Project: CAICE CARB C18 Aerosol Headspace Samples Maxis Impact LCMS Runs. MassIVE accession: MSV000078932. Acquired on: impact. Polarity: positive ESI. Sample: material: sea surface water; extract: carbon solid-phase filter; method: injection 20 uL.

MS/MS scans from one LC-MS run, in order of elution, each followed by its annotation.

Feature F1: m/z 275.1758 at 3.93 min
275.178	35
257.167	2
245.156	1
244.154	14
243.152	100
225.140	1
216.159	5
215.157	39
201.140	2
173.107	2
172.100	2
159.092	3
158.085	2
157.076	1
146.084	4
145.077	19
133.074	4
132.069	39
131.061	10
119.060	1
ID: Ion C16H23N2O2+, likely [M+H]+ of C16H22N2O2; structure open. Estimated probability 0.99.
Ranked candidates for C16H22N2O2 [M+H]+: COC(=O)CCCCCCCc1nc2ccccc2[nH]1 (in silico) 0.22 | none of these 0.78

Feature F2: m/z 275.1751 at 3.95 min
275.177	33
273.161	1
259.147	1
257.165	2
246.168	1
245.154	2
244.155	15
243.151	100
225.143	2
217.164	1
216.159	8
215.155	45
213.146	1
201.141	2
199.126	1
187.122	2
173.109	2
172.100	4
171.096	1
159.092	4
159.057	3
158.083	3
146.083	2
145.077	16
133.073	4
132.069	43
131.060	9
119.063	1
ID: Ion C16H23N2O2+, likely [M+H]+ of C16H22N2O2; structure open. Estimated probability 0.99.
Ranked candidates for C16H22N2O2 [M+H]+: COC(=O)CCCCCCCc1nc2ccccc2[nH]1 (in silico) 0.22 | none of these 0.78

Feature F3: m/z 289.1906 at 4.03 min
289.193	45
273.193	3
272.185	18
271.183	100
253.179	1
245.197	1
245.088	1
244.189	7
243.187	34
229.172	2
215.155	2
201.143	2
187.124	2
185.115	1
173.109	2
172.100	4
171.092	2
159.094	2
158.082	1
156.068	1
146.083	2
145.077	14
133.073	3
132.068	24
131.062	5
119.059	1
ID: Ion C17H25N2O2+, likely [M+H]+ of C17H24N2O2; structure open. Estimated probability 1.00.
Ranked candidates for C17H24N2O2 [M+H]+: O=C(O)CCCCCCCCCc1nc2ccccc2[nH]1 (in silico) 0.19 | none of these 0.81

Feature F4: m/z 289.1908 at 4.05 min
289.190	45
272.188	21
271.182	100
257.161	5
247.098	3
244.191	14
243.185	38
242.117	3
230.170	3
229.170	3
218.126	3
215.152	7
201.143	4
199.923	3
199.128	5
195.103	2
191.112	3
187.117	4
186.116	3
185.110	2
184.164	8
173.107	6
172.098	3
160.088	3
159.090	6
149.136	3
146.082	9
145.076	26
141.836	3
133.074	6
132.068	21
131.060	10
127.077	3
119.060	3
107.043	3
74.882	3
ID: Ion C17H25N2O2+, likely [M+H]+ of C17H24N2O2; structure open. Estimated probability 0.96.
Ranked candidates for C17H24N2O2 [M+H]+: O=C(O)CCCCCCCCCc1nc2ccccc2[nH]1 (in silico) 0.19 | none of these 0.81

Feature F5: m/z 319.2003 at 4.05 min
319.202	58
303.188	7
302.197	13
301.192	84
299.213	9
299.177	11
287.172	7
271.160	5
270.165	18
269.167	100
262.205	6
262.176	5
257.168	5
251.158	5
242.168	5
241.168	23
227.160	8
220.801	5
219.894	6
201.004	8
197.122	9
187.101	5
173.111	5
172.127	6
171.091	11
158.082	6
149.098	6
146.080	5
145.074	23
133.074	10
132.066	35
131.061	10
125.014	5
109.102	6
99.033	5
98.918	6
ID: Fragments: 301.192 C18H25N2O2+, 269.167 C17H21N2O+, 132.066 C5H10NO3+. Best ion formula, uncertain: C18H27N2O3+. Estimated probability 0.58.

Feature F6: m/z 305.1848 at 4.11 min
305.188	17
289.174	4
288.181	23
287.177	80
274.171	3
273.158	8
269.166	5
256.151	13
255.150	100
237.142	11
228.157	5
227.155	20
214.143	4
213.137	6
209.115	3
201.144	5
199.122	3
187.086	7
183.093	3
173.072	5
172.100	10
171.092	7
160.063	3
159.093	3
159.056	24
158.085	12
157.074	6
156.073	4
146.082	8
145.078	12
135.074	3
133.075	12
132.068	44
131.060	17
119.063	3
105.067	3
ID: Ion C17H25N2O3+, likely [M+H]+ of C17H24N2O3; structure open. Estimated probability 0.98.

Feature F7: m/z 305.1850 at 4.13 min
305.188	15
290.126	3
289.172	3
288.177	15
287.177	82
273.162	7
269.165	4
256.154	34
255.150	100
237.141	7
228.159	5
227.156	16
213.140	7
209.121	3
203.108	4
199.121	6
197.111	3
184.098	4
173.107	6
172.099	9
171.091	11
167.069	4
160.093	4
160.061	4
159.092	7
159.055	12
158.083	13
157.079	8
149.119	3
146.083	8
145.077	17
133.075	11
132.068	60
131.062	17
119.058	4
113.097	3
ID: Ion C17H25N2O3+, likely [M+H]+ of C17H24N2O3; structure open. Estimated probability 0.98.

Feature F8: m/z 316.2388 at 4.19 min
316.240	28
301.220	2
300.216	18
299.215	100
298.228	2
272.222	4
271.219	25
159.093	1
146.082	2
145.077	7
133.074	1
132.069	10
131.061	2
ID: Fragments: 299.215 C19H27N2O+, 271.219 C18H27N2+, 145.077 C9H9N2+. Ion C19H30N3O+, likely [M+H]+ of C19H29N3O; structure open. Estimated probability 0.98.
Ranked candidates for C19H29N3O [M+H]+: NC(=O)CCCCCCCCCCCc1nc2ccccc2[nH]1 (in silico) 0.21 | none of these 0.79
